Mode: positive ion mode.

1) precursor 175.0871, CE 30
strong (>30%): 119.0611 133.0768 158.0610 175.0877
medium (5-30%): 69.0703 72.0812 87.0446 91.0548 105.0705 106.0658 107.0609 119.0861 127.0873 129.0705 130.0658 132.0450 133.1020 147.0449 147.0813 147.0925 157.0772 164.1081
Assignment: Ion C10H11N2O+, likely [M+H]+ of C10H10N2O; structure open.
Annotated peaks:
  91.0548 = C7H7+ (loss of C3H4N2O)
  105.0705 = C8H9+ (loss of C2H2N2O)
  106.0658 = C7H8N+ (loss of C3H3NO)
  107.0609 = C6H7N2+ (loss of C4H4O)
  119.0611 = C7H7N2+ (loss of C3H4O)
  119.0861 = C9H11+ (loss of CN2O)
  130.0658 = C9H8N+ (loss of CH3NO)
  132.0450 = C8H6NO+ (loss of C2H5N)
  133.0768 = C8H9N2+ (loss of C2H2O)
  147.0925 = C9H11N2+ (loss of CO)
  157.0772 = C10H9N2+ (loss of H2O)
  158.0610 = C10H8NO+ (loss of NH3)
  175.0877 = precursor

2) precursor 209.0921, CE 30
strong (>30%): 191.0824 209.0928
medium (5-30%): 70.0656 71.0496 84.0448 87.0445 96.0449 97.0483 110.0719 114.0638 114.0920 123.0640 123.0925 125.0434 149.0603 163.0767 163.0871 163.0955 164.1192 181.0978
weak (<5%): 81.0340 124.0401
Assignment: Ion C10H13N2O3+, likely [M+H]+ of C10H12N2O3; structure open.
Annotated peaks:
  70.0656 = C4H8N+
  71.0496 = C4H7O+
  81.0340 = C5H5O+
  84.0448 = C4H6NO+
  87.0445 = C4H7O2+
  96.0449 = C5H6NO+
  123.0925 = C7H11N2+ (loss of C3H2O3)
  124.0401 = C6H6NO2+ (loss of C4H7NO)
  149.0603 = C9H9O2+ (loss of CH4N2O)
  163.0871 = C9H11N2O+ (loss of CH2O2)
  181.0978 = C9H13N2O2+ (loss of CO)
  191.0824 = C10H11N2O2+ (loss of H2O)
  209.0928 = precursor

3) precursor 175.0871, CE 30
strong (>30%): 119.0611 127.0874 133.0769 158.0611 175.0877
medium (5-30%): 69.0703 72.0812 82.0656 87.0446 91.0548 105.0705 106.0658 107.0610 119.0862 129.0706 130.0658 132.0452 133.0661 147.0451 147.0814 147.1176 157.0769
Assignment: Ion C10H11N2O+, likely [M+H]+ of C10H10N2O; structure open.
Annotated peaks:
  82.0656 = C5H8N+ (loss of C5H3NO)
  91.0548 = C7H7+ (loss of C3H4N2O)
  105.0705 = C8H9+ (loss of C2H2N2O)
  106.0658 = C7H8N+ (loss of C3H3NO)
  107.0610 = C6H7N2+ (loss of C4H4O)
  119.0611 = C7H7N2+ (loss of C3H4O)
  119.0862 = C9H11+ (loss of CN2O)
  130.0658 = C9H8N+ (loss of CH3NO)
  132.0452 = C8H6NO+ (loss of C2H5N)
  133.0661 = C9H9O+ (loss of CH2N2)
  133.0769 = C8H9N2+ (loss of C2H2O)
  157.0769 = C10H9N2+ (loss of H2O)
  158.0611 = C10H8NO+ (loss of NH3)
  175.0877 = precursor

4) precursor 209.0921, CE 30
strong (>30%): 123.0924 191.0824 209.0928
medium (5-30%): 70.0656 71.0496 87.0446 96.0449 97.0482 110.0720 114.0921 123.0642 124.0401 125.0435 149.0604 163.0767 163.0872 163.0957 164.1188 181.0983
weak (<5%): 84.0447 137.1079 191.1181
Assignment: Ion C10H13N2O3+, likely [M+H]+ of C10H12N2O3; structure open.
Annotated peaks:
  70.0656 = C4H8N+
  71.0496 = C4H7O+
  84.0447 = C4H6NO+
  87.0446 = C4H7O2+
  96.0449 = C5H6NO+
  123.0924 = C7H11N2+ (loss of C3H2O3)
  124.0401 = C6H6NO2+ (loss of C4H7NO)
  137.1079 = C8H13N2+ (loss of C2O3)
  149.0604 = C9H9O2+ (loss of CH4N2O)
  163.0872 = C9H11N2O+ (loss of CH2O2)
  181.0983 = C9H13N2O2+ (loss of CO)
  191.0824 = C10H11N2O2+ (loss of H2O)
  209.0928 = precursor

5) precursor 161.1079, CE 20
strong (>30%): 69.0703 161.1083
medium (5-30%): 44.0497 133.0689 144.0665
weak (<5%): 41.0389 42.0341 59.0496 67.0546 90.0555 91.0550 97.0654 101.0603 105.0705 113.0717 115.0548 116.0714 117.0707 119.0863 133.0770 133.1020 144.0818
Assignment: Ion C10H13N2+, likely [M+H]+ of C10H12N2; structure open.
Annotated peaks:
  44.0497 = C2H6N+
  69.0703 = C5H9+ (loss of C5H4N2)
  105.0705 = C8H9+ (loss of C2H4N2)
  133.0770 = C8H9N2+ (loss of C2H4)
  161.1083 = precursor
Structure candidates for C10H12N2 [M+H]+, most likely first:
  tolazoline, c1ccc(CC2=NCCN2)cc1 0.16
  Tryptamine, NCCc1c[nH]c2ccccc12 0.03
  other 0.81

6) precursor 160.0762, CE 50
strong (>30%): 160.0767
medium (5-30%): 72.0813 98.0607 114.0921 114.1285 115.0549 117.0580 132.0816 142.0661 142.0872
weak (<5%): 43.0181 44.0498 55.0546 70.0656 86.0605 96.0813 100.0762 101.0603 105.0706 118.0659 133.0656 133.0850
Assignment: Ion C10H10NO+, likely [M+H]+ of C10H9NO; structure open.
Annotated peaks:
  43.0181 = C2H3O+
  44.0498 = C2H6N+
  55.0546 = C4H7+
  105.0706 = C8H9+ (loss of C2HNO)
  115.0549 = C9H7+ (loss of CH3NO)
  117.0580 = C8H7N+•
  118.0659 = C8H8N+ (loss of C2H2O)
  132.0816 = C9H10N+ (loss of CO)
  133.0656 = C9H9O+ (loss of HCN)
  142.0661 = C10H8N+ (loss of H2O)
  160.0767 = precursor

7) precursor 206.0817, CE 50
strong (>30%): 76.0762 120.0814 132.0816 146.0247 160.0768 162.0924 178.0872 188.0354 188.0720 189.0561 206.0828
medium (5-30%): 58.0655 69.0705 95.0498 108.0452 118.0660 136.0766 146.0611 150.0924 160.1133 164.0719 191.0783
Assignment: Ion formula C11H12NO3+; adduct and structure open.
Annotated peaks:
  58.0655 = C3H8N+
  69.0705 = C5H9+
  95.0498 = C6H7O+
  108.0452 = C6H6NO+ (loss of C5H6O2)
  118.0660 = C8H8N+ (loss of C3H4O3)
  120.0814 = C8H10N+ (loss of C3H2O3)
  132.0816 = C9H10N+ (loss of C2H2O3)
  136.0766 = C8H10NO+ (loss of C3H2O2)
  146.0611 = C9H8NO+ (loss of C2H4O2)
  150.0924 = C9H12NO+ (loss of C2O2)
  160.0768 = C10H10NO+ (loss of CH2O2)
  162.0924 = C10H12NO+ (loss of CO2)
  164.0719 = C9H10NO2+ (loss of C2H2O)
  178.0872 = C10H12NO2+ (loss of CO)
  188.0720 = C11H10NO2+ (loss of H2O)
  189.0561 = C11H9O3+ (loss of NH3)
  206.0828 = precursor

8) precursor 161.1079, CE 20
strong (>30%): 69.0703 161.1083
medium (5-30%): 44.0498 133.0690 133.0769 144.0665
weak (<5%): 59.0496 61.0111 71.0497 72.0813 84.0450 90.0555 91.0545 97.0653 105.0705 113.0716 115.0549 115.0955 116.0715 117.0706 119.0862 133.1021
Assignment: Ion C10H13N2+, likely [M+H]+ of C10H12N2; structure open.
Annotated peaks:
  44.0498 = C2H6N+
  69.0703 = C5H9+ (loss of C5H4N2)
  105.0705 = C8H9+ (loss of C2H4N2)
  119.0862 = C9H11+ (loss of CH2N2)
  133.0769 = C8H9N2+ (loss of C2H4)
  161.1083 = precursor
Structure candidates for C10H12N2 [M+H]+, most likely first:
  tolazoline, c1ccc(CC2=NCCN2)cc1 0.16
  Tryptamine, NCCc1c[nH]c2ccccc12 0.03
  other 0.81

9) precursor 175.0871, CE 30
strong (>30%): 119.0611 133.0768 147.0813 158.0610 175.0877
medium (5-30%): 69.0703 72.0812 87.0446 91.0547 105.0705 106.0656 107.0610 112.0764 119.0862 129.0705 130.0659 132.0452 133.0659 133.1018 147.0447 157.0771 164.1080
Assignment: Ion C10H11N2O+, likely [M+H]+ of C10H10N2O; structure open.
Annotated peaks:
  91.0547 = C7H7+ (loss of C3H4N2O)
  105.0705 = C8H9+ (loss of C2H2N2O)
  106.0656 = C7H8N+ (loss of C3H3NO)
  107.0610 = C6H7N2+ (loss of C4H4O)
  119.0611 = C7H7N2+ (loss of C3H4O)
  119.0862 = C9H11+ (loss of CN2O)
  130.0659 = C9H8N+ (loss of CH3NO)
  132.0452 = C8H6NO+ (loss of C2H5N)
  133.0659 = C9H9O+ (loss of CH2N2)
  133.0768 = C8H9N2+ (loss of C2H2O)
  157.0771 = C10H9N2+ (loss of H2O)
  158.0610 = C10H8NO+ (loss of NH3)
  175.0877 = precursor

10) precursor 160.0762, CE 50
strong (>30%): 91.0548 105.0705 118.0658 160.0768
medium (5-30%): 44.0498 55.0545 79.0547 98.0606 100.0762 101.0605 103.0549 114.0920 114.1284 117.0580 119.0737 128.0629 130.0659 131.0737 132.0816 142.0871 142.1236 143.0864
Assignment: Ion C10H10NO+, likely [M+H]+ of C10H9NO; structure open.
Annotated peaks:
  44.0498 = C2H6N+
  55.0545 = C4H7+
  79.0547 = C6H7+ (loss of C4H3NO)
  91.0548 = C7H7+ (loss of C3H3NO)
  103.0549 = C8H7+ (loss of C2H3NO)
  105.0705 = C8H9+ (loss of C2HNO)
  117.0580 = C8H7N+•
  118.0658 = C8H8N+ (loss of C2H2O)
  119.0737 = C8H9N+•
  130.0659 = C9H8N+ (loss of CH2O)
  131.0737 = C9H9N+•
  132.0816 = C9H10N+ (loss of CO)
  160.0768 = precursor

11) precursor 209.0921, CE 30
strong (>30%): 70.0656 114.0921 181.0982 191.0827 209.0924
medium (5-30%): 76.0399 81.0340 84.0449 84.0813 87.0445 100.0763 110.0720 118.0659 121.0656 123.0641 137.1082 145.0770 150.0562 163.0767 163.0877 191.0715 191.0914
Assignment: Best ion formula, uncertain: C10H13N2O3+.
Annotated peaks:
  70.0656 = C4H8N+
  76.0399 = C2H6NO2+
  81.0340 = C5H5O+
  84.0449 = C4H6NO+
  84.0813 = C5H10N+
  87.0445 = C4H7O2+
  100.0763 = C5H10NO+
  118.0659 = C8H8N+ (loss of C2H5NO3)
  121.0656 = C8H9O+ (loss of C2H4N2O2)
  137.1082 = C8H13N2+ (loss of C2O3)
  145.0770 = C9H9N2+ (loss of CH2O2 + H2O)
  150.0562 = C8H8NO2+ (loss of C2H5NO)
  163.0877 = C9H11N2O+ (loss of CH2O2)
  181.0982 = C9H13N2O2+ (loss of CO)
  191.0827 = C10H11N2O2+ (loss of H2O)
  209.0924 = precursor

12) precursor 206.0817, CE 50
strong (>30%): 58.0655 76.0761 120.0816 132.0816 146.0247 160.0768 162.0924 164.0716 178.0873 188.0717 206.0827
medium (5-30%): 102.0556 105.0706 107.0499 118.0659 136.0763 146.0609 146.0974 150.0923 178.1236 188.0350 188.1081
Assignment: Ion formula C11H12NO3+; adduct and structure open.
Annotated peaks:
  58.0655 = C3H8N+
  102.0556 = C4H8NO2+
  105.0706 = C8H9+
  107.0499 = C7H7O+ (loss of C4H5NO2)
  118.0659 = C8H8N+ (loss of C3H4O3)
  120.0816 = C8H10N+ (loss of C3H2O3)
  132.0816 = C9H10N+ (loss of C2H2O3)
  136.0763 = C8H10NO+ (loss of C3H2O2)
  146.0609 = C9H8NO+ (loss of C2H4O2)
  150.0923 = C9H12NO+ (loss of C2O2)
  160.0768 = C10H10NO+ (loss of CH2O2)
  162.0924 = C10H12NO+ (loss of CO2)
  164.0716 = C9H10NO2+ (loss of C2H2O)
  178.0873 = C10H12NO2+ (loss of CO)
  188.0717 = C11H10NO2+ (loss of H2O)
  206.0827 = precursor

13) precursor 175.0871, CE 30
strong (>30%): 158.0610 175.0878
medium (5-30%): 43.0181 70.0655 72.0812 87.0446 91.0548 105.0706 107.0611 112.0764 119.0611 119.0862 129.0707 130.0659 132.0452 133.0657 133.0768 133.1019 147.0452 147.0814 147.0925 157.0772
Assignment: Ion formula C10H11N2O+; adduct and structure open.
Annotated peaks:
  43.0181 = C2H3O+
  70.0655 = C4H8N+
  91.0548 = C7H7+ (loss of C3H4N2O)
  105.0706 = C8H9+ (loss of C2H2N2O)
  107.0611 = C6H7N2+ (loss of C4H4O)
  119.0611 = C7H7N2+ (loss of C3H4O)
  119.0862 = C9H11+ (loss of CN2O)
  130.0659 = C9H8N+ (loss of CH3NO)
  132.0452 = C8H6NO+ (loss of C2H5N)
  133.0657 = C9H9O+ (loss of CH2N2)
  133.0768 = C8H9N2+ (loss of C2H2O)
  147.0925 = C9H11N2+ (loss of CO)
  157.0772 = C10H9N2+ (loss of H2O)
  158.0610 = C10H8NO+ (loss of NH3)
  175.0878 = precursor

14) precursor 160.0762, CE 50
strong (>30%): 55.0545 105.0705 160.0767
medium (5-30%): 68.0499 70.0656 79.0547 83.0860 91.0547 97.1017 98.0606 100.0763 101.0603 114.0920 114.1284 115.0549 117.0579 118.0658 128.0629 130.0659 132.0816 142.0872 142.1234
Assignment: Ion C10H10NO+, likely [M+H]+ of C10H9NO; structure open.
Annotated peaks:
  55.0545 = C4H7+
  68.0499 = C4H6N+ (loss of C6H4O)
  79.0547 = C6H7+ (loss of C4H3NO)
  91.0547 = C7H7+ (loss of C3H3NO)
  105.0705 = C8H9+ (loss of C2HNO)
  115.0549 = C9H7+ (loss of CH3NO)
  117.0579 = C8H7N+•
  118.0658 = C8H8N+ (loss of C2H2O)
  130.0659 = C9H8N+ (loss of CH2O)
  132.0816 = C9H10N+ (loss of CO)
  160.0767 = precursor

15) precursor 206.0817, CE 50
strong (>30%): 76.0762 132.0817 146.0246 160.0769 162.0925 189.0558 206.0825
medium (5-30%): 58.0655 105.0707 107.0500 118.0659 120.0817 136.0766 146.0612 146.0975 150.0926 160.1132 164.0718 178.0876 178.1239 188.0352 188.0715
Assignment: Ion formula C11H12NO3+; adduct and structure open.
Annotated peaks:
  58.0655 = C3H8N+
  105.0707 = C8H9+
  107.0500 = C7H7O+ (loss of C4H5NO2)
  118.0659 = C8H8N+ (loss of C3H4O3)
  120.0817 = C8H10N+ (loss of C3H2O3)
  132.0817 = C9H10N+ (loss of C2H2O3)
  136.0766 = C8H10NO+ (loss of C3H2O2)
  146.0612 = C9H8NO+ (loss of C2H4O2)
  150.0926 = C9H12NO+ (loss of C2O2)
  160.0769 = C10H10NO+ (loss of CH2O2)
  162.0925 = C10H12NO+ (loss of CO2)
  164.0718 = C9H10NO2+ (loss of C2H2O)
  178.0876 = C10H12NO2+ (loss of CO)
  188.0715 = C11H10NO2+ (loss of H2O)
  189.0558 = C11H9O3+ (loss of NH3)
  206.0825 = precursor

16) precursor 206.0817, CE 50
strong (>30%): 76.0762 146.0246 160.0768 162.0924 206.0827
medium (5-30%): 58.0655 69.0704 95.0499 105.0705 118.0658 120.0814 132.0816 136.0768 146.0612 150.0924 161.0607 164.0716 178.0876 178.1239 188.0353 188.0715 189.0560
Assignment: Ion formula C11H12NO3+; adduct and structure open.
Annotated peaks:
  58.0655 = C3H8N+
  69.0704 = C5H9+
  95.0499 = C6H7O+
  105.0705 = C8H9+
  118.0658 = C8H8N+ (loss of C3H4O3)
  120.0814 = C8H10N+ (loss of C3H2O3)
  132.0816 = C9H10N+ (loss of C2H2O3)
  136.0768 = C8H10NO+ (loss of C3H2O2)
  146.0612 = C9H8NO+ (loss of C2H4O2)
  150.0924 = C9H12NO+ (loss of C2O2)
  160.0768 = C10H10NO+ (loss of CH2O2)
  161.0607 = C10H9O2+ (loss of CH3NO)
  162.0924 = C10H12NO+ (loss of CO2)
  164.0716 = C9H10NO2+ (loss of C2H2O)
  178.0876 = C10H12NO2+ (loss of CO)
  188.0715 = C11H10NO2+ (loss of H2O)
  189.0560 = C11H9O3+ (loss of NH3)
  206.0827 = precursor

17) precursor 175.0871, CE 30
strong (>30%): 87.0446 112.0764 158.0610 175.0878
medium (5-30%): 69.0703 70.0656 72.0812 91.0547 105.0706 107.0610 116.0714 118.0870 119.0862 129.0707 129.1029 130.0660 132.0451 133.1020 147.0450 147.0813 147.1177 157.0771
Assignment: Ion formula C10H11N2O+; adduct and structure open.
Annotated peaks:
  70.0656 = C4H8N+
  91.0547 = C7H7+ (loss of C3H4N2O)
  105.0706 = C8H9+ (loss of C2H2N2O)
  107.0610 = C6H7N2+ (loss of C4H4O)
  119.0862 = C9H11+ (loss of CN2O)
  130.0660 = C9H8N+ (loss of CH3NO)
  132.0451 = C8H6NO+ (loss of C2H5N)
  157.0771 = C10H9N2+ (loss of H2O)
  158.0610 = C10H8NO+ (loss of NH3)
  175.0878 = precursor

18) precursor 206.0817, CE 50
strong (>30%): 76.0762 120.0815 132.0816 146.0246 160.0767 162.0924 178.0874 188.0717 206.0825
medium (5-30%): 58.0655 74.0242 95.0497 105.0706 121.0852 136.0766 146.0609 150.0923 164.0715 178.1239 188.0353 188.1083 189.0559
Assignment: Ion formula C11H12NO3+; adduct and structure open.
Annotated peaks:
  58.0655 = C3H8N+
  74.0242 = C2H4NO2+
  95.0497 = C6H7O+
  105.0706 = C8H9+
  120.0815 = C8H10N+ (loss of C3H2O3)
  132.0816 = C9H10N+ (loss of C2H2O3)
  136.0766 = C8H10NO+ (loss of C3H2O2)
  146.0609 = C9H8NO+ (loss of C2H4O2)
  150.0923 = C9H12NO+ (loss of C2O2)
  160.0767 = C10H10NO+ (loss of CH2O2)
  162.0924 = C10H12NO+ (loss of CO2)
  164.0715 = C9H10NO2+ (loss of C2H2O)
  178.0874 = C10H12NO2+ (loss of CO)
  188.0717 = C11H10NO2+ (loss of H2O)
  189.0559 = C11H9O3+ (loss of NH3)
  206.0825 = precursor

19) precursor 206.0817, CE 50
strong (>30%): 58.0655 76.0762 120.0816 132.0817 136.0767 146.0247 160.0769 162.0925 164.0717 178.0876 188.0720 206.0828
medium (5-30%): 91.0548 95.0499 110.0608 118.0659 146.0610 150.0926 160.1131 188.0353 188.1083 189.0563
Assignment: Ion formula C11H12NO3+; adduct and structure open.
Annotated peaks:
  58.0655 = C3H8N+
  91.0548 = C7H7+
  95.0499 = C6H7O+
  110.0608 = C6H8NO+ (loss of C5H4O2)
  118.0659 = C8H8N+ (loss of C3H4O3)
  120.0816 = C8H10N+ (loss of C3H2O3)
  132.0817 = C9H10N+ (loss of C2H2O3)
  136.0767 = C8H10NO+ (loss of C3H2O2)
  146.0610 = C9H8NO+ (loss of C2H4O2)
  150.0926 = C9H12NO+ (loss of C2O2)
  160.0769 = C10H10NO+ (loss of CH2O2)
  162.0925 = C10H12NO+ (loss of CO2)
  164.0717 = C9H10NO2+ (loss of C2H2O)
  178.0876 = C10H12NO2+ (loss of CO)
  188.0720 = C11H10NO2+ (loss of H2O)
  189.0563 = C11H9O3+ (loss of NH3)
  206.0828 = precursor

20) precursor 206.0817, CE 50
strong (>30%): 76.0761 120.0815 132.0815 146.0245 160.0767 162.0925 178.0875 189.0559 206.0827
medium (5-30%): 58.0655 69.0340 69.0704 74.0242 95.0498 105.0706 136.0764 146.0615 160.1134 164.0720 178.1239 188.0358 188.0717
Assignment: Ion formula C11H12NO3+; adduct and structure open.
Annotated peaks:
  58.0655 = C3H8N+
  69.0340 = C4H5O+
  69.0704 = C5H9+
  74.0242 = C2H4NO2+
  95.0498 = C6H7O+
  105.0706 = C8H9+
  120.0815 = C8H10N+ (loss of C3H2O3)
  132.0815 = C9H10N+ (loss of C2H2O3)
  136.0764 = C8H10NO+ (loss of C3H2O2)
  146.0615 = C9H8NO+ (loss of C2H4O2)
  160.0767 = C10H10NO+ (loss of CH2O2)
  162.0925 = C10H12NO+ (loss of CO2)
  164.0720 = C9H10NO2+ (loss of C2H2O)
  178.0875 = C10H12NO2+ (loss of CO)
  188.0717 = C11H10NO2+ (loss of H2O)
  189.0559 = C11H9O3+ (loss of NH3)
  206.0827 = precursor

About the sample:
Acquired on: Thermo Orbitrap Exploris 480
Preparation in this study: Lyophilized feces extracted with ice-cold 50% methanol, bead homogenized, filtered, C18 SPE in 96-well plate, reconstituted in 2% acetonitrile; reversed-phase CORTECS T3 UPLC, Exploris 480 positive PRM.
Run details: extract: 50% methanol, C18 solid phase extraction; clinical group: healthy control; material: feces; condition: Control; sample source: Fecal sample
Dataset: Fast Targeted Metabolomics for Analyzing Metabolic Diversity of Bacterial Indole Derivatives - fecal samples
Repository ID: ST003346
